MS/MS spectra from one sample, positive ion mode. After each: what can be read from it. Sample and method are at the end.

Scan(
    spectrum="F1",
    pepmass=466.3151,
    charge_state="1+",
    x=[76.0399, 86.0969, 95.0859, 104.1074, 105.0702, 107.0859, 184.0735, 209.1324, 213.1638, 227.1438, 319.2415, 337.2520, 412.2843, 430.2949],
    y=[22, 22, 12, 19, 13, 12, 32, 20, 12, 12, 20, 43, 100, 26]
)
C26H43NO6, [M+H]+: glycocholic acid or an isomer (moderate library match). CC(CCC(=O)NCC(=O)O)C1CCC2C3C(O)CC4CC(O)CCC4(C)C3CC(O)C12C. Belongs to Steroids and steroid derivatives. Retention 2.8 min.
Fragment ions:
430.2949 C26H40NO4+ (2 H2O lost)
412.2843 C26H38NO3+ (3 H2O lost)
337.2520 C24H33O+
319.2415 C24H31+
227.1438 C16H19O+
213.1638 C16H21+
209.1324 C16H17+
107.0859 C8H11+
105.0702 C8H9+
95.0859 C7H11+
76.0399 C2H6NO2+

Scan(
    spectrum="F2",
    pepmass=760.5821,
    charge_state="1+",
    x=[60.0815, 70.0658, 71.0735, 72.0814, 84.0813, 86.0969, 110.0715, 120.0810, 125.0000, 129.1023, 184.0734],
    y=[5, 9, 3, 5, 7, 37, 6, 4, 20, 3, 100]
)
phosphatidylcholine; PC 34:1; C42H82NO8P; [M+H]+. Retention 2.8 min.
Fragment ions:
184.0734 C5H15NO4P+
125.0000 C2H6O4P+
86.0969 C5H12N+
84.0813 C5H10N+
72.0814 C4H10N+
70.0658 C4H8N+
60.0815 C3H10N+

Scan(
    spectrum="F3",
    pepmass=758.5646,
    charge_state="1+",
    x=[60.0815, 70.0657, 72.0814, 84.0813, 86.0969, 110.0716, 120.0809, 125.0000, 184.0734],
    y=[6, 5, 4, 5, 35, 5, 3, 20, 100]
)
PC 34:2, C42H80NO8P, [M+H]+; phosphatidylcholine by its class-specific fragments. Retention 2.8 min.
Fragment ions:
184.0734 C5H15NO4P+
125.0000 C2H6O4P+
86.0969 C5H12N+
84.0813 C5H10N+
70.0657 C4H8N+
60.0815 C3H10N+

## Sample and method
Sample origin: Golden Syrian hamster
MS platform: Q Exactive Plus
Preparation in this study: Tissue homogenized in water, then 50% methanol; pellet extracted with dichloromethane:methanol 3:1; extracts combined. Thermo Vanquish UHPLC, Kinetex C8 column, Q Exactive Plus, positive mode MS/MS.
Sample metadata: treatment: antibiotics; material: gut; method: C8 column, positive mode, Q Exactive Plus; health: uninfected
Project: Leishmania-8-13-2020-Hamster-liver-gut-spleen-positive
